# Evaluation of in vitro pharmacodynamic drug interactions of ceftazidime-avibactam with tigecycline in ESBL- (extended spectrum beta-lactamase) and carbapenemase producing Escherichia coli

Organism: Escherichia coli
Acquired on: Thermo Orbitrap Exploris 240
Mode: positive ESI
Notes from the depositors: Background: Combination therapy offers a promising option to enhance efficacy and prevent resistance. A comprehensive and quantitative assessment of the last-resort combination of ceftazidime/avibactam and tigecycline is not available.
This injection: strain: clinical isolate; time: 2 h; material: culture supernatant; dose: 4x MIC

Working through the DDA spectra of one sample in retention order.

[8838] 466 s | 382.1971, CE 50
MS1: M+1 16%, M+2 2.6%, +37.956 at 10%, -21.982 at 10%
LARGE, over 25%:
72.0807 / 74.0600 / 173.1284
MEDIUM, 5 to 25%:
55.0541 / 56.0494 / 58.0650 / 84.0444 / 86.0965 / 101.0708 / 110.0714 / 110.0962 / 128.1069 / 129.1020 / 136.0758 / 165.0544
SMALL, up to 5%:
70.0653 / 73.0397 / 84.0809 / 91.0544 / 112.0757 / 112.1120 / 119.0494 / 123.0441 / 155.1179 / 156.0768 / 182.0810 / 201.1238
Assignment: Fragment formulas: 173.1284 C8H17N2O2+, 128.1069 C7H14NO+, 101.0708 C4H9N2O+, 74.0600 C3H8NO+, 72.0807 C4H10N+, 56.0494 C3H6N+. C18H28N3O6+; most likely C18H27N3O6 as [M+H]+. No structure assigned. (p = 1.00).
Possible structures for C18H27N3O6 [M+H]+ (probability): Thr-Val-Tyr, CC(C)C(NC(=O)C(N)C(C)O)C(=O)NC(Cc1ccc(O)cc1)C(=O)O (0.50); Val-Thr-Tyr, CC(C)C(N)C(=O)NC(C(=O)NC(Cc1ccc(O)cc1)C(=O)O)C(C)O (0.04); none of these (0.46)

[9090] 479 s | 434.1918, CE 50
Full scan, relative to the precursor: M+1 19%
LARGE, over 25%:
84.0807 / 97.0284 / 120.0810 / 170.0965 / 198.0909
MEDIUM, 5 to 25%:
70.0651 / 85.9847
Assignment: Peaks explained: 198.0909 C13H12NO+, 170.0965 C12H12N+, 120.0810 C8H10N+, 97.0284 C5H5O2+, 84.0807 C5H10N+, 70.0651 C4H8N+. Level 4: C21H27N3O7 | [M+H]+.

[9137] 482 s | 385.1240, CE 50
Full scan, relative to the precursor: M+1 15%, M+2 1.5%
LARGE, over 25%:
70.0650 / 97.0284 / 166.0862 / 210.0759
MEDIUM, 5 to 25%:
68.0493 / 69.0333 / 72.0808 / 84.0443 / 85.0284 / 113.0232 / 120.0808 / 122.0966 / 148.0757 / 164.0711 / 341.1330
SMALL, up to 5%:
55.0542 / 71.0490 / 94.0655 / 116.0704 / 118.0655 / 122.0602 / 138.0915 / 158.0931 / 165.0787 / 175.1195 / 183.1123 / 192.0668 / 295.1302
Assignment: Formula only (level 4): C16H20N2O9, [M+H]+.

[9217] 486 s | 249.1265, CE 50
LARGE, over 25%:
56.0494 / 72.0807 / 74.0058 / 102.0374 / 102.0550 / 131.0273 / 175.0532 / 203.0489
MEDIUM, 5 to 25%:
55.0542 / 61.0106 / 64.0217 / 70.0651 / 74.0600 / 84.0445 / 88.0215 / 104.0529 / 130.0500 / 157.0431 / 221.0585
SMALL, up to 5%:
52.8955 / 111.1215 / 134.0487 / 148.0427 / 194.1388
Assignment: C10H21N2O3S+; most likely C10H20N2O3S as [M+H]+. No structure assigned. Likely class: Carboxylic acids and derivatives. (p = 0.93)

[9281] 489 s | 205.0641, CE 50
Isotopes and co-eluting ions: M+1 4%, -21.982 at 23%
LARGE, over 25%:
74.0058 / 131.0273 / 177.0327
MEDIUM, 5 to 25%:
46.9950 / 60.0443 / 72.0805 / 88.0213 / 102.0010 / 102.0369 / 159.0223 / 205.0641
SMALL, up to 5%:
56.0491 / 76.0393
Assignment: The ion is C7H13N2O3S+. (p = 0.97)

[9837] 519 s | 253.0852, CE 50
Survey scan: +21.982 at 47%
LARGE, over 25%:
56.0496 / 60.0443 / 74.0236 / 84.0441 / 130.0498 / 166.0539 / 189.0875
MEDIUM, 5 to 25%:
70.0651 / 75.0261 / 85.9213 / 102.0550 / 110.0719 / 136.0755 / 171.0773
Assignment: Fragment formulas: 130.0498 C5H8NO3+, 74.0236 C2H4NO2+, 60.0443 C2H6NO+. C8H17N2O5S+; most likely C8H16N2O5S as [M+H]+. No structure assigned. (p = 1.00).
Possible structures for C8H16N2O5S [M+H]+ (probability): CS(=O)CCC(NC(=O)C(N)CO)C(=O)O (in silico) (0.16); none of these (0.84)

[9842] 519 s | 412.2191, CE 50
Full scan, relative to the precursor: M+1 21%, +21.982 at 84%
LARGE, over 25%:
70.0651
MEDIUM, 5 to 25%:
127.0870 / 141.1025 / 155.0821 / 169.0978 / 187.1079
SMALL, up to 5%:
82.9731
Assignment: C18H30N5O6+; most likely C18H29N5O6 as [M+H]+. No structure assigned. (p = 0.99).
Possible structures for C18H29N5O6 [M+H]+ (probability): CC(NC(=O)C1CCCN1C(=O)CNC(=O)C(C)NC(=O)C1CCCN1)C(=O)O (in silico) (0.13); CC(N)C(=O)N1CCCC1C(=O)NCC(=O)N1CCCC1C(=O)NC(C)C(=O)O (in silico) (0.03); none of these (0.84)

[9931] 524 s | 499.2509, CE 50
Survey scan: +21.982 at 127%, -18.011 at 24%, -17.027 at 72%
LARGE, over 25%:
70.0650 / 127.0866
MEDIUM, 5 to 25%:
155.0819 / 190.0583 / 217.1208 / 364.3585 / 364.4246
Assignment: C21H35N6O8+; most likely C21H34N6O8 as [M+H]+. No structure assigned. (p = 0.98)

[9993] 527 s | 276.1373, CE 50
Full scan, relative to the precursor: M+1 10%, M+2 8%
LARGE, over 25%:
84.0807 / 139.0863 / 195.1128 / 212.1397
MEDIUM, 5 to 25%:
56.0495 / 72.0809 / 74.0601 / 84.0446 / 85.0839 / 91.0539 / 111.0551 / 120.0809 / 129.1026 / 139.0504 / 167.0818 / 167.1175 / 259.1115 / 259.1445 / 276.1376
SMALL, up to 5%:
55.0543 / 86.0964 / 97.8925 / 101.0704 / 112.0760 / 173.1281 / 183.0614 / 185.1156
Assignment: Formula C11H21N3O3S ([M+H]+), rings plus double bonds: 3. No structure assigned.

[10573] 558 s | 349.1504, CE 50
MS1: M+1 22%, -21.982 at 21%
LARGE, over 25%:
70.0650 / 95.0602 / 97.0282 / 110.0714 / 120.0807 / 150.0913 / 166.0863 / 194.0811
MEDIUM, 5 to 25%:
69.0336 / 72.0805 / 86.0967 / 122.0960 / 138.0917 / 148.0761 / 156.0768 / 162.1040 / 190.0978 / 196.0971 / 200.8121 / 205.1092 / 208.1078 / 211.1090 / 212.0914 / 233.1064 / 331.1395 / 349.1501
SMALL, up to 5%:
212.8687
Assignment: Peaks explained: 166.0863 C9H12NO2+, 150.0913 C9H12NO+. Tentative composition C16H21N4O5+. (p = 0.86)

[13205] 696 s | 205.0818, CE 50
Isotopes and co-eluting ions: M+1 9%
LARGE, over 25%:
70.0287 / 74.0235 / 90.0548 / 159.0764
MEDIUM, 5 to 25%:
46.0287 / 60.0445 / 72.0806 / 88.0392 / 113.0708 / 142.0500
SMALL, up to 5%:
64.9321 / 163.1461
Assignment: C7H13N2O5+; most likely C7H12N2O5 as [M+H]+. No structure assigned. (p = 1.00).
Possible structures for C7H12N2O5 [M+H]+ (probability): beta-aspartyl-alanine, CC(NC(=O)CC(N)C(=O)O)C(=O)O (0.38); aspartylalanine, CC(NC(=O)C(N)CC(=O)O)C(=O)O (0.14); Ala-asp, CC(N)C(=O)NC(CC(=O)O)C(=O)O (0.03); none of these (0.45)

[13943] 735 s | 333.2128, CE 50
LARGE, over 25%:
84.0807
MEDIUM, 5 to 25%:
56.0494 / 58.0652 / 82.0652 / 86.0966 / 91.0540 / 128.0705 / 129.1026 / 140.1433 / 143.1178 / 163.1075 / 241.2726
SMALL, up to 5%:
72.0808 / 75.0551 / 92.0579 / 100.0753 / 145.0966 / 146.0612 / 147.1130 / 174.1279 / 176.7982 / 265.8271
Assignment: The ion is C14H29N4O5+. This ion alone may not settle the call. (p = 0.91)

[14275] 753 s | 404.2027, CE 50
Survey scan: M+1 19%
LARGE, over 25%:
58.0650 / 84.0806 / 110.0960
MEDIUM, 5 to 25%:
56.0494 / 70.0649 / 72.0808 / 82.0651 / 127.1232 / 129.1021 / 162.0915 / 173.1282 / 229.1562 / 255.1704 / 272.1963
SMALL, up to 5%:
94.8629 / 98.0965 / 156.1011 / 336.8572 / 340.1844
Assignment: Fragments: 84.0806 C5H10N+, 58.0650 C3H8N+. Ion C17H30N3O8+; neutral C17H29N3O8, RDBE 5; structure open.

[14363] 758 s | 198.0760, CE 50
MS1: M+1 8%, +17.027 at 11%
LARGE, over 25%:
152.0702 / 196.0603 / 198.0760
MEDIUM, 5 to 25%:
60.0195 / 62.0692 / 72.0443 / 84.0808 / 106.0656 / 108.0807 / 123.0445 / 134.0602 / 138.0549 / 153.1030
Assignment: C9H12NO4+; most likely C9H11NO4 as [M+H]+. No structure assigned. (p = 0.82).
Possible structures for C9H11NO4 [M+H]+ (probability): dopa, NC(Cc1ccc(O)c(O)c1)C(=O)O (0.24); 2-(4-hydroxy-3,5-dimethyl-6-oxo-1H-pyridin-2-yl)acetic acid, Cc1c(O)nc(CC(=O)O)c(C)c1O (0.04); 3, 4 Dihydroxy phenyl alanine, CC(Nc1ccc(O)c(O)c1)C(=O)O (0.03); none of these (0.69)

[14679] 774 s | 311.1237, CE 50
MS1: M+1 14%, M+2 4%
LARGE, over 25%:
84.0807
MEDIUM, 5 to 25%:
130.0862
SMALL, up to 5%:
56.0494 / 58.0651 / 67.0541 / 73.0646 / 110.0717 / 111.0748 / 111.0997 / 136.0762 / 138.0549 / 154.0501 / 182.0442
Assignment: C14H19N2O6+ fits the precursor and fragments; [M+H]+ of C14H18N2O6. Structure not assigned.

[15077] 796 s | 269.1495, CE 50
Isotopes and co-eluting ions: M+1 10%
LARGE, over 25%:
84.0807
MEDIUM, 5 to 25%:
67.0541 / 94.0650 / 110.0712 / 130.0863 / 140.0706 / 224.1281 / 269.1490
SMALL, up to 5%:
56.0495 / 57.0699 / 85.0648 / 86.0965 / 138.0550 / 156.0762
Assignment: C13H21N2O4+; most likely C13H20N2O4 as [M+H]+. No structure assigned. (p = 0.91)

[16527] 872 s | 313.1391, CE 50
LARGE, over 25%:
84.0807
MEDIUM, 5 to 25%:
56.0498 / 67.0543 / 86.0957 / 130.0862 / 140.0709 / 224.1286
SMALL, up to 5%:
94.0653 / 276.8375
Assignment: The ion is C14H21N2O6+. (p = 0.99)

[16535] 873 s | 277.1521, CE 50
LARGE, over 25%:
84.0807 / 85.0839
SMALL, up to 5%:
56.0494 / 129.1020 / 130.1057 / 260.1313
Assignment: The ion is C13H22N2NaO3+. This ion alone may not settle the call. (p = 0.97)

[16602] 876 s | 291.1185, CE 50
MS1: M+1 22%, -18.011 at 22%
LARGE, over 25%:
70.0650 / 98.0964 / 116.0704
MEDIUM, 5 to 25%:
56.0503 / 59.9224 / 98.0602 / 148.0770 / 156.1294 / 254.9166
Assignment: Main product ions: 98.0964 C6H12N+, 70.0650 C4H8N+. Formula only (level 4): C11H18N2O7, [M+H]+.

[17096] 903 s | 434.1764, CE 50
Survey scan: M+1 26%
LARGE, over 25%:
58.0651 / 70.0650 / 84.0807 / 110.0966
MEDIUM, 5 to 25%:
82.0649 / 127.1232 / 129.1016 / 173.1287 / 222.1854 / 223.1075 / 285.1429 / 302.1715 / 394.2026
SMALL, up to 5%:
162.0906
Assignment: C17H28N3O10+ fits the precursor and fragments; [M+H]+ of C17H27N3O10. Structure not assigned.
